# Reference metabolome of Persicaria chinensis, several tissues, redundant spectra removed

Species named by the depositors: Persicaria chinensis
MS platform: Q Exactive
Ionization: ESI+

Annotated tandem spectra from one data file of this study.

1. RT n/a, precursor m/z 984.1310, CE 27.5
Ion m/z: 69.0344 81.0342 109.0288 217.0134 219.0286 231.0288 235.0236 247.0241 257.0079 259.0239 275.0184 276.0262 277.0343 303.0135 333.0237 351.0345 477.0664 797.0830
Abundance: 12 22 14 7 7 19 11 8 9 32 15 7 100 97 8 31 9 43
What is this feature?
Composition C42H34NO27+; not identified further. Likely class: Tannins. (p = 0.98).
Assigned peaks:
  m/z 69.0344 C4H5O+
  m/z 81.0342 C5H5O+
  m/z 109.0288 C6H5O2+
  m/z 219.0286 C11H7O5+
  m/z 231.0288 C12H7O5+
  m/z 235.0236 C11H7O6+
  m/z 247.0241 C12H7O6+
  m/z 259.0239 C13H7O6+
  m/z 275.0184 C13H7O7+
  m/z 277.0343 C13H9O7+
  m/z 333.0237 C15H9O9+
  m/z 351.0345 C15H11O10+
  m/z 477.0664 C21H17O13+
  m/z 797.0830 C35H25O22+ (loss of C7H9NO5)
Ranked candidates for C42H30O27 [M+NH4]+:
  COC(=O)C(=O)CC1C(=O)OC2C3COC(=O)c4cc(O)c(O)c(O)c4-c4c(cc(O)c(O)c4O)C(=O)OC2C(OC(=O)c2cc(O)c(O)c4c2C1C(=O)O4)C(OC(=O)c1cc(O)c(O)c(O)c1)O3 (8%)
  COC(=O)C1(O)C(=O)C2=C3C(=O)OC(C2O)C(C2OC(=O)c4cc(O)c(O)c(O)c4-c4c(cc(O)c(O)c4O)C(=O)OCC2OC(=O)c2cc(O)c(O)c(O)c2)OC(=O)c2cc(O)c(O)c(O)c2C31 (4%)
  not listed (88%)

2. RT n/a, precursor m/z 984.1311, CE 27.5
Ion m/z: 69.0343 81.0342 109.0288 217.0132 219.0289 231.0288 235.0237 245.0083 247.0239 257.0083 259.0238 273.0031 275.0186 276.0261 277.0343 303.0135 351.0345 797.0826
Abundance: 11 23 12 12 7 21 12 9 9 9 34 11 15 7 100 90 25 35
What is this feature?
Composition C42H34NO27+; not identified further. Likely class: Tannins. (p = 0.98).
Assigned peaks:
  m/z 69.0343 C4H5O+
  m/z 81.0342 C5H5O+
  m/z 109.0288 C6H5O2+
  m/z 219.0289 C11H7O5+
  m/z 231.0288 C12H7O5+
  m/z 235.0237 C11H7O6+
  m/z 247.0239 C12H7O6+
  m/z 259.0238 C13H7O6+
  m/z 275.0186 C13H7O7+
  m/z 277.0343 C13H9O7+
  m/z 351.0345 C15H11O10+
  m/z 797.0826 C35H25O22+ (loss of C7H9NO5)
Ranked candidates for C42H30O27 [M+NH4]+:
  COC(=O)C(=O)CC1C(=O)OC2C3COC(=O)c4cc(O)c(O)c(O)c4-c4c(cc(O)c(O)c4O)C(=O)OC2C(OC(=O)c2cc(O)c(O)c4c2C1C(=O)O4)C(OC(=O)c1cc(O)c(O)c(O)c1)O3 (7%)
  COC(=O)C1(O)C(=O)C2=C3C(=O)OC(C2O)C(C2OC(=O)c4cc(O)c(O)c(O)c4-c4c(cc(O)c(O)c4O)C(=O)OCC2OC(=O)c2cc(O)c(O)c(O)c2)OC(=O)c2cc(O)c(O)c(O)c2C31 (4%)
  not listed (89%)

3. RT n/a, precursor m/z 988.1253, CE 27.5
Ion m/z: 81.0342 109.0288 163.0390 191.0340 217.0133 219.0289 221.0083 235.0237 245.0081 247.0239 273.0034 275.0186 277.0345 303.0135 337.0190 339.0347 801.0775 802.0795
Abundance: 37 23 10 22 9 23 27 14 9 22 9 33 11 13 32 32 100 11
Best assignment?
Likely formula C41H30O28 ([M+NH4]+, ion C41H34NO28+). Likely class: Tannins. (p = 0.93).
Assigned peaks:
  m/z 81.0342 C5H5O+
  m/z 109.0288 C6H5O2+
  m/z 163.0390 C9H7O3+
  m/z 191.0340 C10H7O4+
  m/z 219.0289 C11H7O5+
  m/z 235.0237 C11H7O6+
  m/z 247.0239 C12H7O6+
  m/z 275.0186 C13H7O7+
  m/z 277.0345 C13H9O7+
  m/z 337.0190 C14H9O10+
  m/z 339.0347 C14H11O10+
  m/z 801.0775 C34H25O23+ (loss of C7H9NO5)

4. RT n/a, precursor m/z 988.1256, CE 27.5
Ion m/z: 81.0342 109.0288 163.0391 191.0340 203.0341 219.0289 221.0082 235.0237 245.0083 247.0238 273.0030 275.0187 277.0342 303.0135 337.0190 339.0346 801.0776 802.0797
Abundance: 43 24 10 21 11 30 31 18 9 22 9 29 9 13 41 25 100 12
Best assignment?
Likely formula C41H30O28 ([M+NH4]+, ion C41H34NO28+). Likely class: Tannins. (p = 0.94).
Assigned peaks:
  m/z 81.0342 C5H5O+
  m/z 109.0288 C6H5O2+
  m/z 163.0391 C9H7O3+
  m/z 191.0340 C10H7O4+
  m/z 203.0341 C11H7O4+
  m/z 219.0289 C11H7O5+
  m/z 235.0237 C11H7O6+
  m/z 247.0238 C12H7O6+
  m/z 275.0187 C13H7O7+
  m/z 277.0342 C13H9O7+
  m/z 337.0190 C14H9O10+
  m/z 339.0346 C14H11O10+
  m/z 801.0776 C34H25O23+ (loss of C7H9NO5)
Ranked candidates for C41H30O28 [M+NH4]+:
  O=C1CC2(O)OC(=O)C(OC1=O)C2c1c(C(=O)OC2C(OC(=O)c3cc(O)c(O)c(O)c3)OC3COC(=O)c4cc(O)c(O)c(O)c4-c4c(cc(O)c(O)c4O)C(=O)OC2C3O)cc(O)c(O)c1O (14%)
  O=C(O)CC1C(=O)OC2C3COC(=O)c4cc(O)c(O)c(O)c4-c4c(cc(O)c(O)c4O)C(=O)OC2C(OC(=O)c2cc(O)c(O)c4c2C1C(O)(C(=O)O)O4)C(OC(=O)c1cc(O)c(O)c(O)c1)O3 (6%)
  O=C(O)C=C(C(=O)OC1C2COC(=O)c3cc(O)c(O)c(O)c3-c3c(cc(O)c(O)c3O)C(=O)OC1C(O)C(OC(=O)c1cc(O)c(O)c(O)c1)O2)C1c2c(cc(O)c(O)c2O)C(=O)OC1C(=O)O (5%)
  O=C(O)CC1C(=O)OC2C3COC(=O)C4=CC(=O)C5(O)Oc6c(O)c(O)cc(c6C4C5(O)O)C(=O)OC2C(OC(=O)c2cc(O)c(O)c4c2C1C(O)C(=O)O4)C(OC(=O)c1cc(O)c(O)c(O)c1)O3 (in silico) (5%)
  O=C(O)CC1C(=O)OC2C3COC(=O)c4cc(O)c(O)c(O)c4-c4c(O)c(O)c(O)c(O)c4C(=O)OC2C(OC(=O)c2cc(O)c(O)c4c2C1C(O)C(=O)O4)C(OC(=O)c1cc(O)c(O)c(O)c1)O3 (in silico) (4%)
  not listed (66%)

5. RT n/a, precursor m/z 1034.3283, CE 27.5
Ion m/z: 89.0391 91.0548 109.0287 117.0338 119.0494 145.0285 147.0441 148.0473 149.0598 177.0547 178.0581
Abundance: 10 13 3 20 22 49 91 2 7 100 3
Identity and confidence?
Likely formula C51H52O22 ([M+NH4]+, ion C51H56NO22+). (p = 0.99).
Assigned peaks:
  m/z 89.0391 C7H5+
  m/z 91.0548 C7H7+
  m/z 117.0338 C8H5O+
  m/z 119.0494 C8H7O+
  m/z 145.0285 C9H5O2+
  m/z 147.0441 C9H7O2+
  m/z 149.0598 C9H9O2+
  m/z 177.0547 C10H9O3+

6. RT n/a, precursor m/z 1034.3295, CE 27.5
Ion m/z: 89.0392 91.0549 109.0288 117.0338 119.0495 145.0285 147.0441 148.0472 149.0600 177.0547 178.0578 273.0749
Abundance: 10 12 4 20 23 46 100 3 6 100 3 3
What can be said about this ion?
Likely formula C51H52O22 ([M+NH4]+, ion C51H56NO22+). (p = 0.99).
Assigned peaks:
  m/z 89.0392 C7H5+
  m/z 91.0549 C7H7+
  m/z 117.0338 C8H5O+
  m/z 119.0495 C8H7O+
  m/z 145.0285 C9H5O2+
  m/z 147.0441 C9H7O2+
  m/z 149.0600 C9H9O2+
  m/z 177.0547 C10H9O3+

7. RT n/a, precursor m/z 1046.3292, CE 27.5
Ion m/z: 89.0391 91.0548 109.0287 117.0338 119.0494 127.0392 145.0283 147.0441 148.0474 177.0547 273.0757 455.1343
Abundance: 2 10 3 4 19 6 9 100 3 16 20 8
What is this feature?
Likely formula C52H52O22 ([M+NH4]+, ion C52H56NO22+). Likely class: Carboxylic acids and derivatives. (p = 0.94).
Assigned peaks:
  m/z 91.0548 C7H7+
  m/z 117.0338 C8H5O+
  m/z 119.0494 C8H7O+
  m/z 127.0392 C6H7O3+
  m/z 145.0283 C9H5O2+
  m/z 147.0441 C9H7O2+
  m/z 177.0547 C10H9O3+
  m/z 273.0757 C15H13O5+
  m/z 455.1343 C24H23O9+

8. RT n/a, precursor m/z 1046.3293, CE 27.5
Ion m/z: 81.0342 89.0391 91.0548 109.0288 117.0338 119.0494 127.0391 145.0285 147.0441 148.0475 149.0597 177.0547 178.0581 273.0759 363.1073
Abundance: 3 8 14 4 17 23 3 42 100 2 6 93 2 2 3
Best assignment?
Likely formula C52H52O22 ([M+NH4]+, ion C52H56NO22+). Likely class: Carboxylic acids and derivatives. (p = 0.94).
Assigned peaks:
  m/z 89.0391 C7H5+
  m/z 91.0548 C7H7+
  m/z 117.0338 C8H5O+
  m/z 119.0494 C8H7O+
  m/z 145.0285 C9H5O2+
  m/z 147.0441 C9H7O2+
  m/z 149.0597 C9H9O2+
  m/z 177.0547 C10H9O3+
